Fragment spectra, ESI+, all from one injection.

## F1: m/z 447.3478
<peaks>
110.102 | 10;
125.100 | 10;
135.070 | 18;
147.066 | 11 (C6H11O4+);
151.084 | 10;
161.131 | 32 (C12H17+);
178.951 | 12;
186.998 | 10;
189.132 | 12;
203.144 | 17 (C14H19O+);
211.153 | 10;
227.176 | 11;
243.165 | 10;
256.948 | 10;
264.866 | 10;
267.210 | 10;
277.214 | 10 (C18H29O2+);
288.212 | 11;
297.261 | 11 (C22H33+);
311.146 | 10;
331.270 | 15;
345.278 | 10 (C23H37O2+);
387.326 | 32 (C26H43O2+ (loss of C2H4O2));
401.341 | 58 (C27H45O2+ (loss of CH2O2));
402.343 | 11;
411.326 | 75 (C28H43O2+ (loss of 2 H2O));
412.336 | 15;
427.312 | 13;
428.116 | 11;
429.297 | 28;
429.339 | 89 (C28H45O3+ (loss of H2O));
430.344 | 48;
445.257 | 18;
445.300 | 11;
445.332 | 19;
447.349 | 100 (precursor)
</peaks>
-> Composition C28H47O4+; not identified further. Observed at 4.5 min.

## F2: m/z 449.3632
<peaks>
121.065 | 13 (C8H9O+);
161.130 | 12;
175.146 | 19 (C13H19+);
185.131 | 11 (C14H17+);
203.142 | 18 (C14H19O+);
213.016 | 10;
213.161 | 13;
247.169 | 11 (C16H23O2+);
255.205 | 17;
272.210 | 12;
279.233 | 10 (C18H31O2+);
281.250 | 10 (C18H33O2+);
295.229 | 13 (C18H31O3+);
319.231 | 15 (C20H31O3+);
387.329 | 38 (C26H43O2+ (loss of C2H6O2));
389.342 | 77 (C26H45O2+ (loss of C2H4O2));
393.312 | 11;
395.326 | 11;
399.329 | 15 (C27H43O2+ (loss of CH6O2));
401.366 | 12;
403.356 | 76 (C27H47O2+ (loss of CH2O2));
404.357 | 20;
411.324 | 34;
413.338 | 100 (C28H45O2+ (loss of 2 H2O));
414.354 | 16;
415.320 | 28 (C27H43O3+ (loss of CH6O));
415.354 | 20;
429.333 | 66;
430.352 | 17;
431.354 | 65 (C28H47O3+ (loss of H2O));
432.357 | 47;
433.334 | 13 (C27H45O4+ (loss of CH4));
434.270 | 11;
447.318 | 27;
447.349 | 38;
449.367 | 73 (precursor)
</peaks>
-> Best ion formula, uncertain: C28H49O4+. Observed at 4.9 min.

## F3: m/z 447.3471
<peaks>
83.047 | 11;
97.102 | 10 (C7H13+);
109.099 | 13;
123.082 | 14 (C8H11O+);
131.085 | 15 (C10H11+);
137.132 | 12 (C10H17+);
139.076 | 10 (C8H11O2+);
173.134 | 16 (C13H17+);
175.148 | 15 (C13H19+);
211.152 | 12;
221.154 | 11 (C14H21O2+);
223.168 | 12 (C14H23O2+);
245.234 | 15;
269.234 | 10;
285.224 | 10 (C20H29O+);
317.211 | 10 (C20H29O3+);
319.264 | 14 (C21H35O2+);
343.263 | 10 (C23H35O2+);
347.274 | 13 (C26H35+);
383.329 | 13 (C27H43O+ (loss of CH2O2 + H2O));
387.328 | 35 (C26H43O2+ (loss of C2H4O2));
388.331 | 12;
399.329 | 22 (C27H43O2+ (loss of CH4O2));
401.345 | 48 (C27H45O2+ (loss of CH2O2));
402.355 | 13;
403.347 | 12;
411.252 | 12;
411.319 | 46;
412.327 | 18;
413.336 | 15;
427.322 | 21;
429.340 | 89 (C28H45O3+ (loss of H2O));
430.339 | 22;
445.301 | 21;
445.335 | 28;
447.348 | 100 (precursor)
</peaks>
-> Composition C28H47O4+; not identified further. Observed at 4.8 min.

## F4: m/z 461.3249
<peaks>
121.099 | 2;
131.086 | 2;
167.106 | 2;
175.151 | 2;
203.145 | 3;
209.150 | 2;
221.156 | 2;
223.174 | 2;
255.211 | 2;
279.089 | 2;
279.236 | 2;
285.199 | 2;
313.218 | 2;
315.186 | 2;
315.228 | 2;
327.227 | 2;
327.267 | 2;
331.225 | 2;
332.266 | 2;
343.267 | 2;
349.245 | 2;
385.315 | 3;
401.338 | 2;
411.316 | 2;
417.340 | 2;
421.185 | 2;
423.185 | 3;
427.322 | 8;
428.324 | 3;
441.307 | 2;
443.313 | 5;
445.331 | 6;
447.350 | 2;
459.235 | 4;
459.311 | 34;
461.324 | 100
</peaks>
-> Unassigned. Observed at 4.8 min.

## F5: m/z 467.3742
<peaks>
81.069 | 7 (C6H9+);
119.087 | 4;
175.148 | 4 (C13H19+);
247.206 | 5 (C17H27O+);
265.214 | 7 (C17H29O2+);
277.218 | 5 (C18H29O2+);
279.232 | 17 (C18H31O2+);
291.233 | 8 (C19H31O2+);
305.250 | 6 (C20H33O2+);
319.265 | 4;
333.278 | 4;
371.331 | 5 (C26H43O+ (loss of C2H8O4));
383.332 | 4;
385.343 | 7 (C27H45O+ (loss of CH6O4));
387.330 | 6 (C26H43O2+ (loss of C2H8O3));
389.345 | 20 (C26H45O2+ (loss of C2H6O3));
390.337 | 5;
391.357 | 12 (C26H47O2+ (loss of C2H4O3));
395.333 | 4 (C28H43O+ (loss of H8O4));
401.341 | 11 (C27H45O2+ (loss of CH6O3));
403.358 | 39 (C27H47O2+ (loss of CH2O2 + H2O));
404.363 | 13;
405.368 | 6;
411.326 | 5;
413.343 | 49 (C28H45O2+ (loss of 3 H2O));
414.343 | 14;
415.358 | 13;
429.334 | 11;
431.352 | 100 (C28H47O3+ (loss of 2 H2O));
432.356 | 30;
433.362 | 10;
447.349 | 16;
448.347 | 9;
449.364 | 31 (C28H49O4+ (loss of H2O));
450.366 | 10;
465.357 | 12
</peaks>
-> Best ion formula, uncertain: C28H51O5+. Observed at 5.1 min.

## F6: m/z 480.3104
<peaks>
121.104 | 3;
155.011 | 5;
216.062 | 9 (C5H15NO6P+);
308.294 | 11 (C20H38NO+);
339.291 | 100 (C21H39O3+);
340.296 | 42;
341.297 | 6;
419.258 | 7 (C21H40O6P+ (loss of C2H7NO));
462.300 | 23 (C23H45NO6P+ (loss of H2O));
463.299 | 6;
480.310 | 40 (precursor)
</peaks>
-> Fragments are those of a lysophosphatidylethanolamine. Mass fits LPE 18:1, C23H46NO7P, as [M+H]+. Observed at 4.4 min.

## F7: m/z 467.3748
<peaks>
81.067 | 23;
121.101 | 22 (C9H13+);
135.117 | 31 (C10H15+);
151.112 | 25 (C10H15O+);
163.150 | 20 (C12H19+);
173.132 | 23 (C13H17+);
177.125 | 18 (C12H17O+);
213.162 | 20 (C16H21+);
223.179 | 27;
237.190 | 18;
277.216 | 27 (C18H29O2+);
279.228 | 38;
287.199 | 25;
291.247 | 22;
303.239 | 20;
315.229 | 24;
385.320 | 19;
389.341 | 46 (C26H45O2+ (loss of C2H6O3));
395.336 | 21;
401.336 | 19;
403.319 | 39 (C26H43O3+ (loss of C2H8O2));
403.355 | 44 (C27H47O2+ (loss of CH2O2 + H2O));
405.344 | 20;
411.326 | 47;
412.332 | 32;
413.344 | 49 (C28H45O2+ (loss of 3 H2O));
429.339 | 89;
430.344 | 36;
431.355 | 100 (C28H47O3+ (loss of 2 H2O));
432.355 | 29;
433.363 | 18;
447.342 | 52;
449.362 | 78 (C28H49O4+ (loss of H2O));
464.345 | 20;
465.354 | 47;
467.373 | 37 (precursor)
</peaks>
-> Best ion formula, uncertain: C28H51O5+. Observed at 4.9 min.

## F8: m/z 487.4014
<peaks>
97.101 | 16 (C7H13+);
111.115 | 14;
115.073 | 8 (C6H11O2+);
125.134 | 12 (C9H17+);
135.117 | 14 (C10H15+);
141.124 | 7;
149.137 | 9;
151.113 | 9 (C10H15O+);
153.129 | 51 (C10H17O+);
154.128 | 8;
155.108 | 8 (C9H15O2+);
161.132 | 10 (C12H17+);
165.129 | 7 (C11H17O+);
167.111 | 9;
169.122 | 8 (C10H17O2+);
171.139 | 73 (C10H19O2+);
172.145 | 8;
189.150 | 17 (C10H21O3+);
193.160 | 9 (C13H21O+);
223.171 | 8 (C14H23O2+);
245.227 | 20 (C18H29+);
263.238 | 49 (C18H31O+);
281.249 | 100 (C18H33O2+);
282.253 | 22;
283.251 | 7;
299.259 | 90 (C18H35O3+);
300.264 | 15;
319.228 | 7;
395.354 | 7 (C25H47O3+ (loss of C3H8O3));
403.359 | 9 (C27H47O2+ (loss of CH8O4));
449.366 | 11;
455.351 | 9;
467.371 | 7;
473.368 | 30;
485.269 | 7;
485.326 | 47
</peaks>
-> Ion C28H55O6+, likely [M+H]+ of C28H54O6; structure open. Class: Fatty Acyls. Observed at 5.1 min.

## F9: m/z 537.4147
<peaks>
81.069 | 9 (C6H9+);
95.085 | 9 (C7H11+);
129.056 | 9 (C6H9O3+);
137.132 | 10 (C10H17+);
179.141 | 8 (C12H19O+);
205.197 | 10 (C15H25+);
209.150 | 10;
221.154 | 10 (C14H21O2+);
223.171 | 16 (C14H23O2+);
239.163 | 8 (C14H23O3+);
279.232 | 49 (C18H31O2+);
293.250 | 27 (C19H33O2+);
305.246 | 10 (C20H33O2+);
312.255 | 9;
343.265 | 9;
369.282 | 10;
379.286 | 18 (C23H39O4+);
389.273 | 10;
389.343 | 72 (C26H45O2+);
390.347 | 24;
391.283 | 13 (C24H39O4+);
391.354 | 11 (C26H47O2+);
403.358 | 12 (C27H47O2+);
465.366 | 13;
483.382 | 15 (C32H51O3+ (loss of 3 H2O));
484.389 | 11;
499.377 | 22;
501.396 | 60 (C32H53O4+ (loss of 2 H2O));
502.401 | 31;
503.406 | 9;
517.394 | 21;
519.403 | 100 (C32H55O5+ (loss of H2O));
520.409 | 40;
534.384 | 27;
535.397 | 60;
537.408 | 11
</peaks>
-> Ion C32H57O6+, likely [M+H]+ of C32H56O6; structure open. Observed at 5.1 min.

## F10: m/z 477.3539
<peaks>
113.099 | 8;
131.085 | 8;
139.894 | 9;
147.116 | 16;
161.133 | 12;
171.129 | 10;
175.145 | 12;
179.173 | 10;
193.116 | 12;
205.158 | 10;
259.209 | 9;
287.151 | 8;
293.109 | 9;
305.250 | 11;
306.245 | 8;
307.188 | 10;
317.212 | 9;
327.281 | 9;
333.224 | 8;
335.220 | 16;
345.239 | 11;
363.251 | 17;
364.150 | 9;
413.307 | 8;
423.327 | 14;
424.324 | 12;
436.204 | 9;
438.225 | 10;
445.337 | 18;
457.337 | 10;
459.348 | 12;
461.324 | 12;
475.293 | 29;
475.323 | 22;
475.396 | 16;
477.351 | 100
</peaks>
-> Unassigned. Observed at 4.9 min.

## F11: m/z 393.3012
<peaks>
109.102 | 8 (C8H13+);
120.091 | 9;
133.098 | 14;
147.117 | 7 (C11H15+);
160.120 | 8;
161.132 | 10 (C12H17+);
189.164 | 10 (C14H21+);
201.157 | 9;
204.030 | 8;
231.212 | 17 (C17H27+);
232.215 | 9;
241.193 | 8;
251.199 | 11 (C16H27O2+);
259.206 | 14 (C18H27O+);
277.218 | 31 (C18H29O2+);
278.222 | 10;
291.228 | 25;
297.258 | 10 (C22H33+ (loss of C2H8O4));
315.265 | 23 (C22H35O+ (loss of C2H6O3));
329.286 | 30 (C23H37O+ (loss of CH2O2 + H2O));
331.259 | 12 (C22H35O2+ (loss of C2H6O2));
333.280 | 65 (C22H37O2+ (loss of C2H4O2));
334.282 | 15;
339.272 | 15 (C24H35O+ (loss of 3 H2O));
347.292 | 32 (C23H39O2+ (loss of CH2O2));
348.301 | 15;
349.319 | 11;
357.280 | 100 (C24H37O2+ (loss of 2 H2O));
358.282 | 18;
359.293 | 21;
373.269 | 8;
375.292 | 43 (C24H39O3+ (loss of H2O));
376.293 | 15;
391.279 | 15;
391.362 | 18;
393.300 | 28 (precursor)
</peaks>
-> Composition C24H41O4+; not identified further. Observed at 5.1 min.

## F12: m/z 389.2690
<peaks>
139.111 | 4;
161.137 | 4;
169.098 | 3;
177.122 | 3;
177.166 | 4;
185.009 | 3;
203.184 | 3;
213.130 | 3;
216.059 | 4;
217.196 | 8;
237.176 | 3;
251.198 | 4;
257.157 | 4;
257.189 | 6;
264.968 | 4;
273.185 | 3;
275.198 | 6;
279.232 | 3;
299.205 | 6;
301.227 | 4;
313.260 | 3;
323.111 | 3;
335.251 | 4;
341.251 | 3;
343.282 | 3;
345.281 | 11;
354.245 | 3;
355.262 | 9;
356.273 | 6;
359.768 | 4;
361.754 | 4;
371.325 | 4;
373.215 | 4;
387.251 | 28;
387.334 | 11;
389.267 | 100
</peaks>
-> No confident match or formula. Observed at 4.8 min.

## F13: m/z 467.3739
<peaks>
81.068 | 10;
123.117 | 9 (C9H15+);
135.117 | 15 (C10H15+);
175.150 | 10 (C13H19+);
205.158 | 12 (C14H21O+);
265.218 | 13 (C17H29O2+);
277.219 | 12 (C18H29O2+);
279.235 | 27 (C18H31O2+);
289.255 | 9 (C20H33O+);
305.246 | 15 (C20H33O2+);
305.285 | 10 (C21H37O+);
331.262 | 10;
387.329 | 12 (C26H43O2+ (loss of C2H8O3));
389.341 | 41 (C26H45O2+ (loss of C2H6O3));
391.355 | 31 (C26H47O2+ (loss of C2H4O3));
395.329 | 14 (C28H43O+ (loss of H8O4));
401.341 | 15 (C27H45O2+ (loss of CH6O3));
403.358 | 71 (C27H47O2+ (loss of CH2O2 + H2O));
404.353 | 18;
405.377 | 19 (C27H49O2+ (loss of CH2O3));
411.328 | 16;
413.342 | 68 (C28H45O2+ (loss of 3 H2O));
414.344 | 21;
415.359 | 31;
429.339 | 33;
430.341 | 16;
431.354 | 100 (C28H47O3+ (loss of 2 H2O));
432.353 | 21;
433.361 | 12;
434.369 | 11;
447.350 | 23;
448.341 | 9;
449.364 | 38 (C28H49O4+ (loss of H2O));
450.367 | 11;
465.353 | 20;
467.371 | 9 (precursor)
</peaks>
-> Best ion formula, uncertain: C28H51O5+. Observed at 5.1 min.

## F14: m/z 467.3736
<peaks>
175.149 | 7 (C13H19+);
265.216 | 10 (C17H29O2+);
279.233 | 15 (C18H31O2+);
287.238 | 6;
291.233 | 8 (C19H31O2+);
293.246 | 7 (C19H33O2+);
305.246 | 7 (C20H33O2+);
315.234 | 6;
317.249 | 9;
333.248 | 6;
371.332 | 11 (C26H43O+ (loss of C2H8O4));
385.350 | 6 (C27H45O+ (loss of CH6O4));
387.327 | 9 (C26H43O2+ (loss of C2H8O3));
389.340 | 31 (C26H45O2+ (loss of C2H6O3));
390.344 | 10;
391.358 | 14 (C26H47O2+ (loss of C2H4O3));
395.334 | 7 (C28H43O+ (loss of H8O4));
401.338 | 5 (C27H45O2+ (loss of CH6O3));
403.358 | 44 (C27H47O2+ (loss of CH2O2 + H2O));
404.361 | 16;
405.367 | 8;
411.328 | 12;
413.345 | 57 (C28H45O2+ (loss of 3 H2O));
414.346 | 15;
415.360 | 30;
416.359 | 7;
429.338 | 17;
431.353 | 100 (C28H47O3+ (loss of 2 H2O));
432.355 | 35;
433.367 | 15;
447.346 | 31;
448.350 | 7;
449.364 | 48 (C28H49O4+ (loss of H2O));
450.368 | 12;
464.347 | 12;
465.356 | 15
</peaks>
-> Best ion formula, uncertain: C28H51O5+. Observed at 5.1 min.

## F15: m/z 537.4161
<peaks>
97.100 | 10 (C7H13+);
223.171 | 24 (C14H23O2+);
239.167 | 11;
277.218 | 12 (C18H29O2+);
279.231 | 39 (C18H31O2+);
280.233 | 12;
293.246 | 15 (C19H33O2+);
310.238 | 14;
345.282 | 11 (C23H37O2+);
373.274 | 13;
379.285 | 15 (C23H39O4+);
385.311 | 10;
389.273 | 13;
389.343 | 66 (C26H45O2+);
390.347 | 17;
391.287 | 15 (C24H39O4+);
391.362 | 10 (C26H47O2+);
403.359 | 24 (C27H47O2+);
407.279 | 10 (C24H39O5+);
409.295 | 10 (C24H41O5+);
419.352 | 12 (C27H47O3+);
465.379 | 24;
481.365 | 11;
483.383 | 24 (C32H51O3+ (loss of 3 H2O));
499.378 | 32;
500.381 | 24;
501.394 | 100 (C32H53O4+ (loss of 2 H2O));
502.393 | 15;
503.409 | 24;
517.389 | 29;
518.397 | 11;
519.405 | 84 (C32H55O5+ (loss of H2O));
520.409 | 28;
534.385 | 43;
535.396 | 76;
537.409 | 15
</peaks>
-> Ion C32H57O6+, likely [M+H]+ of C32H56O6; structure open. Observed at 5.1 min.

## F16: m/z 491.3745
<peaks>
95.086 | 6 (C7H11+);
159.118 | 5 (C12H15+);
185.131 | 6 (C14H17+);
219.145 | 4;
223.174 | 5;
231.137 | 5 (C15H19O2+);
244.217 | 4;
249.185 | 9 (C16H25O2+);
259.170 | 10 (C17H23O2+);
261.224 | 5 (C18H29O+);
317.244 | 6 (C21H33O2+);
319.262 | 6 (C21H35O2+);
341.247 | 6;
343.261 | 22 (C23H35O2+);
363.254 | 6 (C22H35O4+);
377.271 | 25 (C23H37O4+);
378.272 | 10;
379.284 | 14 (C23H39O4+);
380.288 | 7;
413.335 | 5;
419.315 | 5 (C26H43O4+ (loss of C4H8O));
420.193 | 4;
437.342 | 13 (C30H45O2+ (loss of 3 H2O));
438.346 | 5;
439.335 | 4;
453.329 | 5;
455.354 | 50 (C30H47O3+ (loss of 2 H2O));
456.368 | 12;
470.340 | 5;
471.353 | 5;
472.352 | 6;
473.363 | 100 (C30H49O4+ (loss of H2O));
474.366 | 25;
488.349 | 13;
489.323 | 26;
489.356 | 31
</peaks>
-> Composition C30H51O5+; not identified further. Observed at 4.8 min.

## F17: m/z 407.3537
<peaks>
133.104 | 5;
135.116 | 10 (C10H15+);
148.123 | 7;
171.099 | 5;
171.123 | 5;
209.104 | 5;
209.161 | 5;
213.134 | 6;
219.037 | 7;
221.149 | 6;
228.181 | 5;
247.250 | 5;
249.191 | 7;
251.112 | 5;
263.242 | 5;
277.217 | 6 (C18H29O2+);
282.912 | 5;
305.251 | 5 (C20H33O2+);
305.296 | 5;
320.274 | 5;
326.207 | 6;
329.281 | 5 (C23H37O+ (loss of C3H10O2));
343.266 | 6;
343.336 | 10 (C25H43+ (loss of CH2O2 + H2O));
345.282 | 7 (C23H37O2+ (loss of C3H10O));
361.311 | 19 (C24H41O2+ (loss of C2H6O));
371.300 | 5;
371.339 | 5;
387.283 | 10;
387.327 | 9;
389.339 | 100 (C26H45O2+ (loss of H2O));
390.352 | 33;
405.305 | 9;
405.337 | 18;
405.377 | 8;
407.355 | 25 (precursor)
</peaks>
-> Best ion formula, uncertain: C26H47O3+. This ion alone may not settle the call. Observed at 5.0 min.

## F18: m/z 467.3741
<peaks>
81.067 | 22;
85.026 | 19;
113.094 | 21 (C7H13O+);
127.112 | 20 (C8H15O+);
163.147 | 40 (C12H19+);
205.160 | 23 (C14H21O+);
263.202 | 20 (C17H27O2+);
277.220 | 26;
279.231 | 23 (C18H31O2+);
291.226 | 39;
295.227 | 22 (C18H31O3+);
303.231 | 35;
305.248 | 23 (C20H33O2+);
315.232 | 40;
327.272 | 20;
333.238 | 21;
370.322 | 20;
387.326 | 31 (C26H43O2+ (loss of C2H8O3));
388.325 | 21;
389.344 | 52 (C26H45O2+ (loss of C2H6O3));
395.335 | 21 (C28H43O+ (loss of H8O4));
401.344 | 36 (C27H45O2+ (loss of CH6O3));
403.320 | 22 (C26H43O3+ (loss of C2H8O2));
403.362 | 47 (C27H47O2+ (loss of CH2O2 + H2O));
411.324 | 77;
413.345 | 83 (C28H45O2+ (loss of 3 H2O));
414.350 | 63;
429.338 | 98;
430.336 | 37;
431.350 | 100 (C28H47O3+ (loss of 2 H2O));
432.362 | 23;
433.328 | 25 (C27H45O4+ (loss of CH6O));
447.350 | 46;
449.362 | 48 (C28H49O4+ (loss of H2O));
451.348 | 20;
465.343 | 47
</peaks>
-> Best ion formula, uncertain: C28H51O5+. Observed at 4.9 min.

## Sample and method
Species: Homo sapiens
Instrument: maXis
Study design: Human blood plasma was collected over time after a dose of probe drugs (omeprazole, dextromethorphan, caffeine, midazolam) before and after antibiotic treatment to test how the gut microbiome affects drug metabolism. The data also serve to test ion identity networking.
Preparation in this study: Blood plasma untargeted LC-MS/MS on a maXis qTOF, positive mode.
Clinical group: before antibiotics
Method: LC-MS/MS positive mode maXis
Material: blood plasma
Treatment: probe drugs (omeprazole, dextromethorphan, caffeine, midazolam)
Time: 480 min after dosing
Project: INN - Drug Metabolism Blood
MassIVE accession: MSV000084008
